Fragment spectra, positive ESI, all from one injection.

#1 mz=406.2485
86.0965: I = 28 [C5H12N+];
103.0542: I = 7 [C8H7+];
112.1120: I = 5 [C7H14N+];
120.0808: I = 40 [C8H10N+];
131.0492: I = 74 [C9H7O+];
132.0541: I = 8;
146.1176: I = 11 [C7H16NO2+];
147.0444: I = 7 [C9H7O2+];
187.1232: I = 29 [C12H15N2+];
188.1071: I = 100 [C12H14NO+];
189.1108: I = 16;
202.1225: I = 10 [C13H16NO+];
213.1310: I = 4;
233.1650: I = 22 [C14H21N2O+];
234.1685: I = 4;
258.1962: I = 18 [C16H24N3+];
259.1832: I = 4;
259.2039: I = 4;
261.1592: I = 7 [C15H21N2O2+];
276.2109: I = 4;
389.2219: I = 7 [C25H29N2O2+ (loss of NH3)];
406.2490: I = 56 [C25H32N3O2+ precursor]
C25H32N3O2+; most likely C25H31N3O2 as [M+H]+. No structure assigned. Retention time: 3.5 min.
Chance of each structure for C25H31N3O2 [M+H]+: Maytenine, O=C(C=Cc1ccccc1)NCCCCNCCCNC(=O)C=Cc1ccccc1 (0.26); NCCCCN(CCCNC(=O)C=Cc1ccccc1)C(=O)C=Cc1ccccc1 (in silico) (0.07); other (0.67)

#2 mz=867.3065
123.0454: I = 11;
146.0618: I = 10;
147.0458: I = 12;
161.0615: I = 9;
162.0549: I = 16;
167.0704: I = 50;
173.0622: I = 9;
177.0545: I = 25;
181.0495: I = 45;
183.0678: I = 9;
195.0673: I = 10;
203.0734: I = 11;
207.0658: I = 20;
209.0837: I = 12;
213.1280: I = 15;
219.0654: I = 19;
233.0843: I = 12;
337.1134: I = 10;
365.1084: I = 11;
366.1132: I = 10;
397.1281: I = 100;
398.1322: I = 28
Unassigned. Retention time: 3.5 min.

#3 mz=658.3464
85.0286: I = 100 [C4H5O2+];
93.8919: I = 4;
97.0295: I = 28;
109.0293: I = 8 [C6H5O2+];
127.0406: I = 49;
145.0312: I = 18;
145.0499: I = 65 [C6H9O4+];
147.0459: I = 17;
163.0619: I = 8;
167.0712: I = 6 [C9H11O3+];
177.0553: I = 33 [C10H9O3+];
181.0383: I = 4;
181.0524: I = 21 [C12H7NO+•];
191.0716: I = 5;
207.0667: I = 4;
213.1301: I = 8;
299.2007: I = 35 [C20H27O2+];
300.2083: I = 5;
317.2113: I = 50 [C20H29O3+];
318.1792: I = 4;
318.2190: I = 8;
358.3882: I = 4
The ion is C32H52NO13+. Retention time: 3.6 min.

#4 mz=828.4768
85.0286: I = 24 [C4H5O2+];
97.0287: I = 10 [C5H5O2+];
109.1013: I = 9 [C8H13+];
125.0963: I = 11 [C8H13O+];
127.0393: I = 13 [C6H7O3+];
141.0185: I = 23 [C6H5O4+];
143.1069: I = 23 [C8H15O2+];
145.0497: I = 23 [C6H9O4+];
159.1168: I = 8 [C12H15+];
161.1327: I = 12 [C12H17+];
173.1327: I = 8 [C13H17+];
179.1457: I = 9;
183.1170: I = 9 [C14H15+];
185.1326: I = 29 [C14H17+];
187.1488: I = 12 [C14H19+];
191.1431: I = 13 [C13H19O+];
219.1753: I = 8 [C15H23O+];
419.3324: I = 8 [C30H43O+];
437.3416: I = 52 [C30H45O2+];
438.3452: I = 21;
455.3521: I = 100 [C30H47O3+];
456.3558: I = 41
The ion is C42H70NO15+. Retention time: 3.8 min.

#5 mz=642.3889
85.0286: I = 22 [C4H5O2+];
97.0295: I = 8;
103.0391: I = 26 [C4H7O3+];
123.1182: I = 8;
127.0392: I = 31 [C6H7O3+];
145.0494: I = 15 [C6H9O4+];
147.1189: I = 12;
149.1345: I = 8;
159.1192: I = 13;
161.1350: I = 13;
163.0604: I = 30 [C6H11O5+];
167.0724: I = 11 [C12H9N+•];
173.1350: I = 10;
181.0499: I = 38 [C9H9O4+];
187.1511: I = 15;
191.0732: I = 10;
201.1667: I = 9;
257.2266: I = 14 [C19H29+];
283.2419: I = 100 [C21H31+];
284.2500: I = 28 [C21H32+•];
301.2522: I = 15 [C21H33O+];
307.1055: I = 8
C33H56NO11+; most likely C33H52O11 as [M+NH4]+. No structure assigned. Retention time: 3.8 min.

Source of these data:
Species: Zea mays with Bacillus subtilis
Instrument: Q-Exactive
Preparation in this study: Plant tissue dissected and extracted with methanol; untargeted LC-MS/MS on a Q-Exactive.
Material: corn plant tissue
Extract: methanol
Treatment: Bacillus subtilis inoculation
Project: Corn-Bacillus Interaction V
